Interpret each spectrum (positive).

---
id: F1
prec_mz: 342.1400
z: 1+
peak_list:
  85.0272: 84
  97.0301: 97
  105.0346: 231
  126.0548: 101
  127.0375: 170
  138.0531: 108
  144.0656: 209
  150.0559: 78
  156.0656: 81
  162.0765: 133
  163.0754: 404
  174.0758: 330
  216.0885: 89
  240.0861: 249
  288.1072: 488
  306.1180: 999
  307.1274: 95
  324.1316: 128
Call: Ion C12H24NO10+, likely [M+H]+ of C12H23NO10; structure open. Class: Organooxygen compounds. Observed at 0.3 min.
Peak assignments: 324.1316: C12H22NO9+ loss of H2O; 306.1180: C12H20NO8+ loss of 2 H2O; 288.1072: C12H18NO7+ loss of 3 H2O; 240.0861: C11H14NO5+; 216.0885: C9H14NO5+; 174.0758: C7H12NO4+; 163.0754: C10H11O2+; 162.0765: C6H12NO4+; 156.0656: C7H10NO3+; 150.0559: C8H8NO2+; 144.0656: C6H10NO3+; 127.0375: C6H7O3+; 126.0548: C6H8NO2+; 105.0346: C7H5O+; 97.0301: C5H5O2+; 85.0272: C4H5O2+
Structure candidates for C12H23NO10 [M+H]+, most likely first: 0.15 O=C(CNC1C(O)OC(CO)C(O)C1O)C(O)C(O)C(O)CO; 0.04 O=CC(NCC(=O)C(O)C(O)C(O)CO)C(O)C(O)C(O)CO (in silico); 0.81 something else

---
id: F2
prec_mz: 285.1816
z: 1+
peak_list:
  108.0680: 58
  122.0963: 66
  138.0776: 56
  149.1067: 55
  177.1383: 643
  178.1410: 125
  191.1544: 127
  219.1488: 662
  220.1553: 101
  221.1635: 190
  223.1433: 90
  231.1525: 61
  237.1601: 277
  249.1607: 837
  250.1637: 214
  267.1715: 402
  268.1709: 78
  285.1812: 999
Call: Ion C14H25N2O4+, likely [M+H]+ of C14H24N2O4; structure open. Observed at 2.4 min.
Peak assignments: 285.1812: C14H25N2O4+ (precursor); 267.1715: C14H23N2O3+ loss of H2O; 249.1607: C14H21N2O2+ loss of 2 H2O; 237.1601: C13H21N2O2+ loss of CH4O2; 223.1433: C12H19N2O2+ loss of C2H6O2; 221.1635: C13H21N2O+ loss of CH2O2 + H2O; 220.1553: C10H22NO4+ loss of C4H3N; 219.1488: C13H19N2O+ loss of CH6O3; 191.1544: C12H19N2+ loss of C2H6O4; 177.1383: C11H17N2+; 149.1067: C9H13N2+; 138.0776: C4H12NO4+; 122.0963: C8H12N+
Structure candidates for C14H24N2O4 [M+H]+, most likely first: 0.16 CC(C)(C)CCc1cn2c(n1)C(O)C(O)C(O)C2CO; 0.03 CCCCCCc1cnc(C(O)C(O)C(O)CO)cn1 (in silico); 0.81 something else

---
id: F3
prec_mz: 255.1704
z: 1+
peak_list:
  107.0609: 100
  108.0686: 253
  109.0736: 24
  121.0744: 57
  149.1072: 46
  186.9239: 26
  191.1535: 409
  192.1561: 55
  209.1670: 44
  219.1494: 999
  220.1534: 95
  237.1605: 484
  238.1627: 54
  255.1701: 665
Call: Ion C13H23N2O3+, likely [M+H]+ of C13H22N2O3; structure open. Observed at 2.6 min.
Peak assignments: 255.1701: C13H23N2O3+ (precursor); 237.1605: C13H21N2O2+ loss of H2O; 219.1494: C13H19N2O+ loss of 2 H2O; 209.1670: C12H21N2O+ loss of CH2O2; 191.1535: C12H19N2+ loss of CH2O2 + H2O; 149.1072: C9H13N2+; 107.0609: C6H7N2+
Structure candidates for C13H22N2O3 [M+H]+, most likely first: 0.11 O=C(O)CCCCCCCCC(O)c1cnc[nH]1 (in silico); 0.89 something else

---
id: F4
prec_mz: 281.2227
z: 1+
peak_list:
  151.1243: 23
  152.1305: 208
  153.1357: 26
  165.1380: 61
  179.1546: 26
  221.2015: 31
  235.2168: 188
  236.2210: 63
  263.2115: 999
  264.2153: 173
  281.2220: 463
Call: Ion C16H29N2O2+, likely [M+H]+ of C16H28N2O2; structure open. Observed at 4.1 min.
Peak assignments: 281.2220: C16H29N2O2+ (precursor); 263.2115: C16H27N2O+ loss of H2O; 235.2168: C15H27N2+ loss of CH2O2; 165.1380: C10H17N2+

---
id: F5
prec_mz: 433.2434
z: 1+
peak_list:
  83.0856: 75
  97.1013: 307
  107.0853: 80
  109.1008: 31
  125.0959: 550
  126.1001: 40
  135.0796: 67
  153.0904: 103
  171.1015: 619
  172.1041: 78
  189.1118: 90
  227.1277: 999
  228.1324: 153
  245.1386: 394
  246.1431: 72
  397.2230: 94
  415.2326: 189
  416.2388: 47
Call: Best ion formula, uncertain: C21H37O9+. Observed at 4.7 min.
Peak assignments: 415.2326: C21H35O8+ loss of H2O; 397.2230: C21H33O7+ loss of 2 H2O; 245.1386: C12H21O5+; 227.1277: C12H19O4+; 189.1118: C9H17O4+; 171.1015: C9H15O3+; 153.0904: C9H13O2+; 135.0796: C9H11O+; 125.0959: C8H13O+; 107.0853: C8H11+; 97.1013: C7H13+; 83.0856: C6H11+

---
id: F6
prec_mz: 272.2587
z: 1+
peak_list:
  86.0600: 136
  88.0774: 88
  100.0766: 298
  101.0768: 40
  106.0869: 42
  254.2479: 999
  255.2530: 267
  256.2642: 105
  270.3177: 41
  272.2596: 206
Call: Ion C16H34NO2+, likely [M+H]+ of C16H33NO2; structure open. Observed at 5.2 min.
Peak assignments: 272.2596: C16H34NO2+ (precursor); 254.2479: C16H32NO+ loss of H2O; 106.0869: C4H12NO2+; 100.0766: C5H10NO+; 88.0774: C4H10NO+; 86.0600: C4H8NO+
Structure candidates for C16H33NO2 [M+H]+, most likely first: 0.11 CCCCCCCCCCCCN1CCOC(O)C1 (in silico); 0.89 something else

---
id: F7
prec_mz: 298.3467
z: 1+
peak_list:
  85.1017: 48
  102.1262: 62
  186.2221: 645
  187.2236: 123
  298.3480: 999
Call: Composition C20H44N+; not identified further. Class: Organonitrogen compounds. Observed at 6.3 min.
Peak assignments: 298.3480: C20H44N+ (precursor); 186.2221: C12H28N+; 102.1262: C6H16N+; 85.1017: C6H13+

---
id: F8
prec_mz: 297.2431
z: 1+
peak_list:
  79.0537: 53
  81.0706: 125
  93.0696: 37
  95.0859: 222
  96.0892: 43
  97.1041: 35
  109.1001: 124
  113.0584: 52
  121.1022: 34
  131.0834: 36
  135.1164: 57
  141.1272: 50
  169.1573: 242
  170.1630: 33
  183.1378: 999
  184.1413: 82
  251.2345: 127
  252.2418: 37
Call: Composition C18H33O3+; not identified further. Observed at 6.7 min.
Peak assignments: 251.2345: C17H31O+ loss of CH2O2; 183.1378: C11H19O2+; 169.1573: C11H21O+; 141.1272: C9H17O+; 135.1164: C10H15+; 113.0584: C6H9O2+; 109.1001: C8H13+; 95.0859: C7H11+; 81.0706: C6H9+; 79.0537: C6H7+

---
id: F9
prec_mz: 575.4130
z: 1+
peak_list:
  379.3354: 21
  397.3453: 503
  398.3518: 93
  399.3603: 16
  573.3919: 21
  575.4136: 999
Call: Ion C29H60NaO9+, likely [M+Na]+ of C29H60O9; structure open. Class: Organooxygen compounds. Another ion of the same compound would help confirm this. Observed at 7.3 min.

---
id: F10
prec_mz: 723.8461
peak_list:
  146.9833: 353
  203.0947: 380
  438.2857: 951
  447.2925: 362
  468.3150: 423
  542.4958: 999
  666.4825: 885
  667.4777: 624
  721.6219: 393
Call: No annotation. Observed at 8.8 min.

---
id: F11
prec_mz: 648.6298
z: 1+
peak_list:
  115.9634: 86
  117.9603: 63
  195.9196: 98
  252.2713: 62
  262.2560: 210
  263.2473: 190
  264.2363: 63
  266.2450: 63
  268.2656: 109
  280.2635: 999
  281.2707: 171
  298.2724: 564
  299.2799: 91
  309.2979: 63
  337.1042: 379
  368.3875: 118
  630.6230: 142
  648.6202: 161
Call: Ion C42H82NO3+, likely [M+H]+ of C42H81NO3; structure open. Observed at 10.1 min.
Peak assignments: 630.6230: C42H80NO2+ loss of H2O; 368.3875: C24H50NO+; 298.2724: C18H36NO2+; 280.2635: C18H34NO+; 268.2656: C17H34NO+; 262.2560: C18H32N+; 252.2713: C17H34N+

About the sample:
Species: Homo sapiens
Mass spectrometer: maXis
Clinical group: pregnant
Material: rectal swab
Method: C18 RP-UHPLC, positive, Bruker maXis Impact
Treatment: after probiotic supplement
Study: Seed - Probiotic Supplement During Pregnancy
